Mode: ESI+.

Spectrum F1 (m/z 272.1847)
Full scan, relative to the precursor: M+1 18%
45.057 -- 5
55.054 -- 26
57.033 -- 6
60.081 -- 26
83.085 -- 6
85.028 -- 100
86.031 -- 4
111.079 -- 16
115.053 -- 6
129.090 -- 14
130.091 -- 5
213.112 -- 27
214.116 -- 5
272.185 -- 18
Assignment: Level 3: CAR 7:1 | C14H25NO4 | [M+H]+. Elutes at 7.5 min. CE 20.
Fragment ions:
m/z 55.054 C4H7+
m/z 57.033 C3H5O+
m/z 60.081 C3H10N+
m/z 83.085 C6H11+
m/z 85.028 C4H5O2+
m/z 111.079 C7H11O+
m/z 115.053 C9H7+
m/z 129.090 C7H13O2+
m/z 213.112 C11H17O4+
m/z 272.185 C14H26NO4+ (precursor)

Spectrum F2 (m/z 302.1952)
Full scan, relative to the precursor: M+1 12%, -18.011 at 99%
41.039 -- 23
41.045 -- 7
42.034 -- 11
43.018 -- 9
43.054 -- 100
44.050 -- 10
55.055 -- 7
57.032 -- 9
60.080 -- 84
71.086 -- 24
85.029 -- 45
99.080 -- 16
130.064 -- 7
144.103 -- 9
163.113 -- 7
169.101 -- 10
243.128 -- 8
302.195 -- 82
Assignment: Fragments are those of a acylcarnitine. Mass fits CAR 8:1;O, C15H27NO5, as [M+H]+. Elutes at 7.5 min. CE 20.
Fragment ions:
m/z 41.039 C3H5+
m/z 42.034 C2H4N+
m/z 43.018 C2H3O+
m/z 43.054 C3H7+
m/z 44.050 C2H6N+
m/z 55.055 C4H7+
m/z 57.032 C3H5O+
m/z 60.080 C3H10N+
m/z 85.029 C4H5O2+
m/z 99.080 C6H11O+
m/z 130.064 C9H8N+
m/z 169.101 C13H13+
m/z 302.195 C15H28NO5+ (precursor)

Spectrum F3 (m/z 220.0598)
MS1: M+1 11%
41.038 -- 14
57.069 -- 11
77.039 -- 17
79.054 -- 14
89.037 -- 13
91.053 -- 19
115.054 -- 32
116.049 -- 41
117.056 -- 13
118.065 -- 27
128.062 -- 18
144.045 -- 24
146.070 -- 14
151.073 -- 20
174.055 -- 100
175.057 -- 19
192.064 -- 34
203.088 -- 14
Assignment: The ion is C11H10NO4+. Estimated probability 0.98. Elutes at 7.5 min. CE 20.
Fragment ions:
m/z 41.038 C3H5+
m/z 77.039 C6H5+
m/z 79.054 C6H7+
m/z 91.053 C7H7+
m/z 115.054 C9H7+
m/z 116.049 C8H6N+
m/z 118.065 C8H8N+
m/z 128.062 C10H8+•
m/z 174.055 C10H8NO2+
m/z 192.064 C10H10NO3+

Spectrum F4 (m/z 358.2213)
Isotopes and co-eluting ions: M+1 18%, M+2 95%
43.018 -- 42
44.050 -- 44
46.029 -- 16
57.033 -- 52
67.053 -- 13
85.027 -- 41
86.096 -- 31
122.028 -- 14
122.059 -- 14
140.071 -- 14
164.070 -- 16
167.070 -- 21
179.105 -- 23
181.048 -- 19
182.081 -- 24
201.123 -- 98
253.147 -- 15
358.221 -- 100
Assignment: Level 3: CAR 11:2;O2 | C18H31NO6 | [M+H]+. Elutes at 7.5 min. CE 20.
Fragment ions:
m/z 43.018 C2H3O+
m/z 44.050 C2H6N+
m/z 46.029 CH4NO+
m/z 57.033 C3H5O+
m/z 67.053 C5H7+
m/z 85.027 C4H5O2+
m/z 86.096 C5H12N+
m/z 122.059 C7H8NO+
m/z 140.071 C7H10NO2+
m/z 164.070 C9H10NO2+
m/z 167.070 C9H11O3+
m/z 179.105 C11H15O2+
m/z 181.048 C9H9O4+
m/z 358.221 C18H32NO6+ (precursor)

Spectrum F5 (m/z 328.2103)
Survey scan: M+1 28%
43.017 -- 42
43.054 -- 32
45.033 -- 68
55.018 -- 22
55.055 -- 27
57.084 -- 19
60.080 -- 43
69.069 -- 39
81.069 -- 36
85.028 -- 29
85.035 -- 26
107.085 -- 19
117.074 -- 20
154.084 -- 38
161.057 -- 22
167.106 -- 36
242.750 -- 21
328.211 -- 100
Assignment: Lipid: CAR 10:2;O (C17H29NO5, [M+H]+). The places of the oxygens and of any double bond are not determined. Elutes at 7.5 min. CE 20.
Fragment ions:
m/z 43.017 C2H3O+
m/z 43.054 C3H7+
m/z 45.033 C2H5O+
m/z 55.018 C3H3O+
m/z 55.055 C4H7+
m/z 60.080 C3H10N+
m/z 69.069 C5H9+
m/z 81.069 C6H9+
m/z 85.028 C4H5O2+
m/z 107.085 C8H11+
m/z 167.106 C10H15O2+
m/z 328.211 C17H30NO5+ (precursor)

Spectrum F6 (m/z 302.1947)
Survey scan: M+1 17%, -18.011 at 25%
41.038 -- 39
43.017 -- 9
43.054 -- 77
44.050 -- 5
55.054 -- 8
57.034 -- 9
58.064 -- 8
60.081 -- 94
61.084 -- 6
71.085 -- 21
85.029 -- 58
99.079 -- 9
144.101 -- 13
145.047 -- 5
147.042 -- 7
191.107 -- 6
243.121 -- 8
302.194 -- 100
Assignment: Lipid: CAR 8:1;O (C15H27NO5, [M+H]+). Elutes at 7.5 min. CE 20.
Fragment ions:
m/z 41.038 C3H5+
m/z 43.017 C2H3O+
m/z 43.054 C3H7+
m/z 44.050 C2H6N+
m/z 55.054 C4H7+
m/z 57.034 C3H5O+
m/z 58.064 C3H8N+
m/z 60.081 C3H10N+
m/z 71.085 C5H11+
m/z 85.029 C4H5O2+
m/z 99.079 C6H11O+
m/z 144.101 C7H14NO2+
m/z 191.107 C12H15O2+
m/z 243.121 C12H19O5+
m/z 302.194 C15H28NO5+ (precursor)

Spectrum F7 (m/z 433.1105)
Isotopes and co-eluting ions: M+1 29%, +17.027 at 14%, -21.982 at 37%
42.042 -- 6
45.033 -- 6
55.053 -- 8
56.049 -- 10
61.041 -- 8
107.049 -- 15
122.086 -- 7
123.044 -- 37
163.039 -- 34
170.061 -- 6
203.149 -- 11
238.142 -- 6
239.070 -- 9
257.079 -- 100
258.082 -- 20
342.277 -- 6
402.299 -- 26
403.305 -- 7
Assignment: The ion is C21H21O10+. Estimated probability 0.95. Elutes at 7.5 min. CE 20.
Fragment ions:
m/z 45.033 C2H5O+
m/z 55.053 C4H7+
m/z 107.049 C7H7O+
m/z 123.044 C7H7O2+
m/z 257.079 C15H13O4+

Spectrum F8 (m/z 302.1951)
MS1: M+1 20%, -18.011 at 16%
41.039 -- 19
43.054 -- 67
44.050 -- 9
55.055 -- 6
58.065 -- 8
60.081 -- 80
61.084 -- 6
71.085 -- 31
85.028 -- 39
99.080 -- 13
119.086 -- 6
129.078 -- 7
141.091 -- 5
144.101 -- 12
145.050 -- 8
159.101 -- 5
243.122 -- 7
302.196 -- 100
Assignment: Level 3: CAR 8:1;O | C15H27NO5 | [M+H]+. Elutes at 7.5 min. CE 20.
Fragment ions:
m/z 41.039 C3H5+
m/z 43.054 C3H7+
m/z 44.050 C2H6N+
m/z 55.055 C4H7+
m/z 58.065 C3H8N+
m/z 60.081 C3H10N+
m/z 71.085 C5H11+
m/z 85.028 C4H5O2+
m/z 99.080 C6H11O+
m/z 119.086 C9H11+
m/z 141.091 C8H13O2+
m/z 144.101 C7H14NO2+
m/z 145.050 C6H9O4+
m/z 159.101 C8H15O3+
m/z 243.122 C12H19O5+
m/z 302.196 C15H28NO5+ (precursor)

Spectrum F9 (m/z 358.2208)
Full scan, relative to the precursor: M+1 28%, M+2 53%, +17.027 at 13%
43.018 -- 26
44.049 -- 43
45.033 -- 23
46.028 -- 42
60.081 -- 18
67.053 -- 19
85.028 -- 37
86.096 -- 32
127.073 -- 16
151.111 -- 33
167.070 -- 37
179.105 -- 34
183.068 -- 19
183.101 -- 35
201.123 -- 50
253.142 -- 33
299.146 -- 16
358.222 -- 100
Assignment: Lipid: CAR 11:2;O2 (C18H31NO6, [M+H]+). Elutes at 7.5 min. CE 20.
Fragment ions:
m/z 43.018 C2H3O+
m/z 44.049 C2H6N+
m/z 45.033 C2H5O+
m/z 46.028 CH4NO+
m/z 60.081 C3H10N+
m/z 67.053 C5H7+
m/z 85.028 C4H5O2+
m/z 86.096 C5H12N+
m/z 151.111 C10H15O+
m/z 167.070 C9H11O3+
m/z 179.105 C11H15O2+
m/z 183.068 C12H9NO+•
m/z 183.101 C10H15O3+
m/z 253.142 C14H21O4+
m/z 358.222 C18H32NO6+ (precursor)

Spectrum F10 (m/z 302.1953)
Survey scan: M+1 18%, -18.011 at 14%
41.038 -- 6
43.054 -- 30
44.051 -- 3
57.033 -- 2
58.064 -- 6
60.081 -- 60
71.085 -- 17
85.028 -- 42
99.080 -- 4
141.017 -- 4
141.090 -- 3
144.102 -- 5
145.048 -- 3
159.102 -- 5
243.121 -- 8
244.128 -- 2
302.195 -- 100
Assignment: Fragments are those of a acylcarnitine. Mass fits CAR 8:1;O, C15H27NO5, as [M+H]+. The places of the oxygens and of any double bond are not determined. Elutes at 7.6 min. CE 20.
Fragment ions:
m/z 41.038 C3H5+
m/z 43.054 C3H7+
m/z 57.033 C3H5O+
m/z 58.064 C3H8N+
m/z 60.081 C3H10N+
m/z 71.085 C5H11+
m/z 85.028 C4H5O2+
m/z 99.080 C6H11O+
m/z 141.017 C6H5O4+
m/z 141.090 C8H13O2+
m/z 144.102 C7H14NO2+
m/z 159.102 C8H15O3+
m/z 243.121 C12H19O5+
m/z 302.195 C15H28NO5+ (precursor)

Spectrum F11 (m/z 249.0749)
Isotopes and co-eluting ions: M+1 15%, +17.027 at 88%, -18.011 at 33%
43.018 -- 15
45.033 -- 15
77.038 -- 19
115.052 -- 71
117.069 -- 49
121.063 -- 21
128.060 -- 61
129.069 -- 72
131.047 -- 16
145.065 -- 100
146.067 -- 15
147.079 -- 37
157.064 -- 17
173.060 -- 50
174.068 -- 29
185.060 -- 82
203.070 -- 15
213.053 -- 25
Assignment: Likely formula C13H12O5 ([M+H]+, ion C13H13O5+). Estimated probability 0.93. Elutes at 7.6 min. CE 20.
Fragment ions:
m/z 43.018 C2H3O+
m/z 45.033 C2H5O+
m/z 77.038 C6H5+
m/z 117.069 C9H9+
m/z 121.063 C8H9O+
m/z 129.069 C10H9+
m/z 145.065 C10H9O+
m/z 147.079 C10H11O+
m/z 157.064 C11H9O+
m/z 173.060 C11H9O2+
m/z 185.060 C12H9O2+
m/z 213.053 C13H9O3+

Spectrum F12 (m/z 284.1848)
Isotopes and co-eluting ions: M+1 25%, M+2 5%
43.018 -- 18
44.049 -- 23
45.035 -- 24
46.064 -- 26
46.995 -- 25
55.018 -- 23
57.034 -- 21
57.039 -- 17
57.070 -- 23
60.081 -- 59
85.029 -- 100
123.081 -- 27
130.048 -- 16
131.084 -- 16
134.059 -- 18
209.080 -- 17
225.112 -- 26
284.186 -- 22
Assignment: CAR 8:2, C15H25NO4, [M+H]+; acylcarnitine by its class-specific fragments. Elutes at 7.6 min. CE 20.
Fragment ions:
m/z 43.018 C2H3O+
m/z 44.049 C2H6N+
m/z 55.018 C3H3O+
m/z 57.034 C3H5O+
m/z 57.070 C4H9+
m/z 60.081 C3H10N+
m/z 85.029 C4H5O2+
m/z 134.059 C8H8NO+
m/z 225.112 C12H17O4+
m/z 284.186 C15H26NO4+ (precursor)

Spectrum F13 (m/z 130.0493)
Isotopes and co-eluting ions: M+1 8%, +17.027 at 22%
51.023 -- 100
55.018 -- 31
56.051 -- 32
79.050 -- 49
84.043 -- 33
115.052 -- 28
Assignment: The ion is C5H8NO3+. Estimated probability 0.97. Elutes at 7.6 min. CE 20.
Fragment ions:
m/z 51.023 C4H3+
m/z 55.018 C3H3O+
m/z 84.043 C4H6NO+

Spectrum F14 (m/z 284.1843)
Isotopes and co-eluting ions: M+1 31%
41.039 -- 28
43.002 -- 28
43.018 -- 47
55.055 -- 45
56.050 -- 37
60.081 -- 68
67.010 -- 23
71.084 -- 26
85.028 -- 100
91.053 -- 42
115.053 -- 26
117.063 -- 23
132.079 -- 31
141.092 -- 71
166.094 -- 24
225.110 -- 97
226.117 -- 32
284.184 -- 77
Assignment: acylcarnitine; CAR 8:2; C15H25NO4; [M+H]+. Elutes at 7.6 min. CE 20.
Fragment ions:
m/z 41.039 C3H5+
m/z 43.018 C2H3O+
m/z 55.055 C4H7+
m/z 56.050 C3H6N+
m/z 60.081 C3H10N+
m/z 71.084 C5H11+
m/z 85.028 C4H5O2+
m/z 91.053 C7H7+
m/z 115.053 C9H7+
m/z 225.110 C12H17O4+
m/z 284.184 C15H26NO4+ (precursor)

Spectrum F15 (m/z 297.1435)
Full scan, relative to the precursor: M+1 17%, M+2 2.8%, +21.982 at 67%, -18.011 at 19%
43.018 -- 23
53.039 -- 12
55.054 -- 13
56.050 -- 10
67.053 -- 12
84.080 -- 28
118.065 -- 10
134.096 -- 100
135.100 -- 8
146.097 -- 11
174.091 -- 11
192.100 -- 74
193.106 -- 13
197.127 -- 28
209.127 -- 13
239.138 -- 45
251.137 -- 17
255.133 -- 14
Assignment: Likely formula C14H20N2O5 ([M+H]+, ion C14H21N2O5+). Likely class: Carboxylic acids and derivatives. Estimated probability 0.94. Elutes at 7.6 min. CE 20.
Fragment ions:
m/z 43.018 C2H3O+
m/z 53.039 C4H5+
m/z 55.054 C4H7+
m/z 56.050 C3H6N+
m/z 67.053 C5H7+
m/z 84.080 C5H10N+
m/z 118.065 C8H8N+
m/z 134.096 C9H12N+
m/z 146.097 C10H12N+
m/z 174.091 C11H12NO+
m/z 192.100 C11H14NO2+
m/z 197.127 C10H17N2O2+
m/z 209.127 C11H17N2O2+
m/z 239.138 C12H19N2O3+
m/z 251.137 C13H19N2O3+
m/z 255.133 C12H19N2O4+

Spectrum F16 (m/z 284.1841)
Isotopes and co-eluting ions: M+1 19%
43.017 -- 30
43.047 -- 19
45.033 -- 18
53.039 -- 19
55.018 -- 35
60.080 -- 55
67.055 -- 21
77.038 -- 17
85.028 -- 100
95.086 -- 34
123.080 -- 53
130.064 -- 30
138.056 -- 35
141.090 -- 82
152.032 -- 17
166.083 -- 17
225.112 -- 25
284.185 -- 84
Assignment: acylcarnitine; CAR 8:2; C15H25NO4; [M+H]+. Elutes at 7.6 min. CE 20.
Fragment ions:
m/z 43.017 C2H3O+
m/z 45.033 C2H5O+
m/z 53.039 C4H5+
m/z 55.018 C3H3O+
m/z 60.080 C3H10N+
m/z 67.055 C5H7+
m/z 77.038 C6H5+
m/z 85.028 C4H5O2+
m/z 95.086 C7H11+
m/z 123.080 C8H11O+
m/z 130.064 C9H8N+
m/z 141.090 C8H13O2+
m/z 225.112 C12H17O4+
m/z 284.185 C15H26NO4+ (precursor)

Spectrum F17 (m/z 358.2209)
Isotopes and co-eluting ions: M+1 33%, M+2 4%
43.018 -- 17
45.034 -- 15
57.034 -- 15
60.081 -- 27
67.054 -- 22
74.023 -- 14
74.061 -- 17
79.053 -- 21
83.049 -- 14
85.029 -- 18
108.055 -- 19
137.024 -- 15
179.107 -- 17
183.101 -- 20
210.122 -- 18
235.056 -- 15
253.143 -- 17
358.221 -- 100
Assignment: Lipid: CAR 11:2;O2 (C18H31NO6, [M+H]+). Elutes at 7.6 min. CE 20.
Fragment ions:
m/z 43.018 C2H3O+
m/z 45.034 C2H5O+
m/z 57.034 C3H5O+
m/z 60.081 C3H10N+
m/z 67.054 C5H7+
m/z 74.023 C2H4NO2+
m/z 79.053 C6H7+
m/z 83.049 C5H7O+
m/z 137.024 C7H5O3+
m/z 183.101 C10H15O3+
m/z 253.143 C14H21O4+
m/z 358.221 C18H32NO6+ (precursor)

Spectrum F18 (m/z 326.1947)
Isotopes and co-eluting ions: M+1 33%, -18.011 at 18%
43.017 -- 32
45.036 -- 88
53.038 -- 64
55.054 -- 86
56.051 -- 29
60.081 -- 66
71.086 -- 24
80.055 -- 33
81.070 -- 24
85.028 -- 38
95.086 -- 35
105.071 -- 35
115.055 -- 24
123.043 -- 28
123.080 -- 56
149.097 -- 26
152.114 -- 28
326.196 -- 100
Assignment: CAR 10:3;O, C17H27NO5, [M+H]+; acylcarnitine by its class-specific fragments. Elutes at 7.7 min. CE 20.
Fragment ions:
m/z 43.017 C2H3O+
m/z 53.038 C4H5+
m/z 55.054 C4H7+
m/z 60.081 C3H10N+
m/z 81.070 C6H9+
m/z 85.028 C4H5O2+
m/z 95.086 C7H11+
m/z 123.043 C7H7O2+
m/z 123.080 C8H11O+
m/z 326.196 C17H28NO5+ (precursor)

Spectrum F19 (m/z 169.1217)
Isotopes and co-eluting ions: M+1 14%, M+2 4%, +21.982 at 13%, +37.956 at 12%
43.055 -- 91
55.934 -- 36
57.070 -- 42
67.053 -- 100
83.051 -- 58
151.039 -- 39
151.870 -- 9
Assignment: The ion is C10H17O2+. Estimated probability 1.00. Elutes at 7.7 min. CE 20.
Fragment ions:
m/z 43.055 C3H7+
m/z 57.070 C4H9+
m/z 67.053 C5H7+

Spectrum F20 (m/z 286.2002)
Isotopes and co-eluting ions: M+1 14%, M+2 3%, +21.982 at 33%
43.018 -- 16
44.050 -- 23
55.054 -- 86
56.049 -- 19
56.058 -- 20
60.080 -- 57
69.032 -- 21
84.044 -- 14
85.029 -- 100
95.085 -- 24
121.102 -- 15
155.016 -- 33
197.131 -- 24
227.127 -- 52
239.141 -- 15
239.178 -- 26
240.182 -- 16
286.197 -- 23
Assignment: Lipid: CAR 8:1 (C15H27NO4, [M+H]+). Elutes at 7.7 min. CE 20.
Fragment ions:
m/z 43.018 C2H3O+
m/z 44.050 C2H6N+
m/z 55.054 C4H7+
m/z 56.049 C3H6N+
m/z 60.080 C3H10N+
m/z 84.044 C4H6NO+
m/z 85.029 C4H5O2+
m/z 95.085 C7H11+
m/z 197.131 C15H17+
m/z 227.127 C12H19O4+
m/z 286.197 C15H28NO4+ (precursor)

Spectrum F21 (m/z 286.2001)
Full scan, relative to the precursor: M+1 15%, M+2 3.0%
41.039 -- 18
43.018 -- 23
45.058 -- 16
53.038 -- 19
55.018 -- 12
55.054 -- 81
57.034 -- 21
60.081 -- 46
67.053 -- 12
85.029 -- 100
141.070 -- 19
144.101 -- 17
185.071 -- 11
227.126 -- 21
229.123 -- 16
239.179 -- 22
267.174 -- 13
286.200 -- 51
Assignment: acylcarnitine; CAR 8:1; C15H27NO4; [M+H]+. Elutes at 7.7 min. CE 20.
Fragment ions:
m/z 41.039 C3H5+
m/z 43.018 C2H3O+
m/z 53.038 C4H5+
m/z 55.018 C3H3O+
m/z 55.054 C4H7+
m/z 57.034 C3H5O+
m/z 60.081 C3H10N+
m/z 67.053 C5H7+
m/z 85.029 C4H5O2+
m/z 141.070 C11H9+
m/z 144.101 C7H14NO2+
m/z 227.126 C12H19O4+
m/z 286.200 C15H28NO4+ (precursor)

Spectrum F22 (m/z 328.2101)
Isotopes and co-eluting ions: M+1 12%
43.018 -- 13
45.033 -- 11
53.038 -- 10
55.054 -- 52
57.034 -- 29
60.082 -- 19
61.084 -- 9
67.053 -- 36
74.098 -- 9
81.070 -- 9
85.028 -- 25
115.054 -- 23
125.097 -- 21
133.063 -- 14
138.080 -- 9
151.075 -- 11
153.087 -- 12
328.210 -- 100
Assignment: acylcarnitine; CAR 10:2;O; C17H29NO5; [M+H]+. Only the carbons, unsaturation and extra oxygens of the chain are known. Elutes at 7.7 min. CE 20.
Fragment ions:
m/z 43.018 C2H3O+
m/z 45.033 C2H5O+
m/z 53.038 C4H5+
m/z 55.054 C4H7+
m/z 57.034 C3H5O+
m/z 67.053 C5H7+
m/z 81.070 C6H9+
m/z 85.028 C4H5O2+
m/z 115.054 C9H7+
m/z 151.075 C9H11O2+
m/z 328.210 C17H30NO5+ (precursor)

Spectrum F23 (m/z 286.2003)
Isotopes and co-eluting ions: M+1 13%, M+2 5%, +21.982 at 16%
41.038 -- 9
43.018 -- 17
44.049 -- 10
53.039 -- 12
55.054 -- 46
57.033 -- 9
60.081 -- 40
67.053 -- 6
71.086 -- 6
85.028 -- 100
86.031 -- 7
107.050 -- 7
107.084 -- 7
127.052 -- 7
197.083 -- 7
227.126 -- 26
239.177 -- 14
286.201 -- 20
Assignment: Lipid: CAR 8:1 (C15H27NO4, [M+H]+). Elutes at 7.7 min. CE 20.
Fragment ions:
m/z 41.038 C3H5+
m/z 43.018 C2H3O+
m/z 44.049 C2H6N+
m/z 53.039 C4H5+
m/z 55.054 C4H7+
m/z 57.033 C3H5O+
m/z 60.081 C3H10N+
m/z 67.053 C5H7+
m/z 71.086 C5H11+
m/z 85.028 C4H5O2+
m/z 227.126 C12H19O4+
m/z 286.201 C15H28NO4+ (precursor)

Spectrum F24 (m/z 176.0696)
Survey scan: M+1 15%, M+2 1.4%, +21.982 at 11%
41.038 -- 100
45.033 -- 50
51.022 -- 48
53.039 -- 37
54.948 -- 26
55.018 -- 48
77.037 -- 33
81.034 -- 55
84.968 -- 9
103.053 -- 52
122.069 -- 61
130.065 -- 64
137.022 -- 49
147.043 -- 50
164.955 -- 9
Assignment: The ion is C10H10NO2+. Estimated probability 0.92. Elutes at 7.7 min. CE 20.
Structure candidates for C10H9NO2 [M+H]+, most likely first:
5-Hydroxyindoleacetaldehyde, O=CCc1c[nH]c2ccc(O)cc12 11%
2-Methylquinoline-3,4-diol, Cc1nc2ccccc2c(O)c1O 4%
1,3-oxazol-4-yl(phenyl)methanol, OC(c1ccccc1)c1cocn1 3%
none of these 82%
Fragment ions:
m/z 41.038 C3H5+
m/z 45.033 C2H5O+
m/z 51.022 C4H3+
m/z 53.039 C4H5+
m/z 55.018 C3H3O+
m/z 81.034 C5H5O+
m/z 103.053 C8H7+
m/z 130.065 C9H8N+
m/z 147.043 C9H7O2+

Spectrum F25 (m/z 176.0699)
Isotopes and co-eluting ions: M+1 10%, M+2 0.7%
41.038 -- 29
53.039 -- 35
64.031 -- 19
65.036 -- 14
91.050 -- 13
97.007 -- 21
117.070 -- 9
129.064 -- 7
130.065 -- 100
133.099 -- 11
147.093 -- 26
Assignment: The ion is C10H10NO2+. Estimated probability 0.95. Elutes at 7.7 min. CE 20.
Structure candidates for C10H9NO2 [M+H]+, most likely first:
Indole-3-acetic acid, O=C(O)Cc1c[nH]c2ccccc12 17%
none of these 83%
Fragment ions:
m/z 41.038 C3H5+
m/z 53.039 C4H5+
m/z 64.031 C5H4+•
m/z 117.070 C9H9+
m/z 130.065 C9H8N+

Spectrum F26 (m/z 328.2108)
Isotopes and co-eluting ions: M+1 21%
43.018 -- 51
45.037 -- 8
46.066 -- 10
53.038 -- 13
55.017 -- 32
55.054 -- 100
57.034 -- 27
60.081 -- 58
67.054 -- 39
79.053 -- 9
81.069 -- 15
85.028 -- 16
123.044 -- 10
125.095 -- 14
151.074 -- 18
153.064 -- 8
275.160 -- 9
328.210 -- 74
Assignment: The ion is C17H30NO5+. Estimated probability 0.99. Elutes at 7.7 min. CE 20.
Fragment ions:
m/z 43.018 C2H3O+
m/z 46.066 C2H8N+
m/z 53.038 C4H5+
m/z 55.017 C3H3O+
m/z 55.054 C4H7+
m/z 57.034 C3H5O+
m/z 60.081 C3H10N+
m/z 67.054 C5H7+
m/z 81.069 C6H9+
m/z 85.028 C4H5O2+
m/z 123.044 C7H7O2+
m/z 125.095 C8H13O+
m/z 328.210 C17H30NO5+ (precursor)

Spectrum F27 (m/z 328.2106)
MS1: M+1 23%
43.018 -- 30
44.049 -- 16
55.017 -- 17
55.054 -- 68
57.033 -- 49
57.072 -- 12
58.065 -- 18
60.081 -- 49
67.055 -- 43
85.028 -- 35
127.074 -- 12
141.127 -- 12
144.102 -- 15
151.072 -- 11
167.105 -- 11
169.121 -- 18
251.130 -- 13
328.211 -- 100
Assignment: acylcarnitine; CAR 10:2;O; C17H29NO5; [M+H]+. The places of the oxygens and of any double bond are not determined. Elutes at 7.8 min. CE 20.
Fragment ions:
m/z 43.018 C2H3O+
m/z 44.049 C2H6N+
m/z 55.017 C3H3O+
m/z 55.054 C4H7+
m/z 57.033 C3H5O+
m/z 58.065 C3H8N+
m/z 60.081 C3H10N+
m/z 67.055 C5H7+
m/z 85.028 C4H5O2+
m/z 141.127 C9H17O+
m/z 328.211 C17H30NO5+ (precursor)

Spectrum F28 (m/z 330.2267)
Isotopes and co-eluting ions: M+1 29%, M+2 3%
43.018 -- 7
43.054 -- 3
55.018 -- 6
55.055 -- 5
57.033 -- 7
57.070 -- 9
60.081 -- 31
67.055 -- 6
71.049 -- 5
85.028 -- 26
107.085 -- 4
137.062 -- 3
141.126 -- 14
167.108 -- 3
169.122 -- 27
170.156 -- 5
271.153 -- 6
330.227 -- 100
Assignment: [M+H]+ of CAR 10:1;O, C17H31NO5 (rule-based lipid annotation). Elutes at 7.8 min. CE 20.
Fragment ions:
m/z 43.018 C2H3O+
m/z 43.054 C3H7+
m/z 55.018 C3H3O+
m/z 55.055 C4H7+
m/z 57.033 C3H5O+
m/z 57.070 C4H9+
m/z 60.081 C3H10N+
m/z 67.055 C5H7+
m/z 71.049 C4H7O+
m/z 85.028 C4H5O2+
m/z 107.085 C8H11+
m/z 141.126 C9H17O+
m/z 169.122 C10H17O2+
m/z 271.153 C14H23O5+
m/z 330.227 C17H32NO5+ (precursor)

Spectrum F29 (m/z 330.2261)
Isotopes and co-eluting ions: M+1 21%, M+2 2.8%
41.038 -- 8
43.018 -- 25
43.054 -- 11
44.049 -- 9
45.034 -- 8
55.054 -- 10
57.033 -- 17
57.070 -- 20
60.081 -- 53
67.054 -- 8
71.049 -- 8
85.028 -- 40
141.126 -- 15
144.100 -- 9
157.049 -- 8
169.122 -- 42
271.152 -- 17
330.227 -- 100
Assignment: Level 3: CAR 10:1;O | C17H31NO5 | [M+H]+. Elutes at 7.8 min. CE 20.
Fragment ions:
m/z 41.038 C3H5+
m/z 43.018 C2H3O+
m/z 43.054 C3H7+
m/z 44.049 C2H6N+
m/z 45.034 C2H5O+
m/z 55.054 C4H7+
m/z 57.033 C3H5O+
m/z 57.070 C4H9+
m/z 60.081 C3H10N+
m/z 67.054 C5H7+
m/z 71.049 C4H7O+
m/z 85.028 C4H5O2+
m/z 141.126 C9H17O+
m/z 144.100 C7H14NO2+
m/z 157.049 C7H9O4+
m/z 169.122 C10H17O2+
m/z 271.152 C14H23O5+
m/z 330.227 C17H32NO5+ (precursor)

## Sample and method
Sample origin: Homo sapiens
Acquired on: Bruker TIMS tof MS
Material: urine
Extract: FASP residue (concentrate)
This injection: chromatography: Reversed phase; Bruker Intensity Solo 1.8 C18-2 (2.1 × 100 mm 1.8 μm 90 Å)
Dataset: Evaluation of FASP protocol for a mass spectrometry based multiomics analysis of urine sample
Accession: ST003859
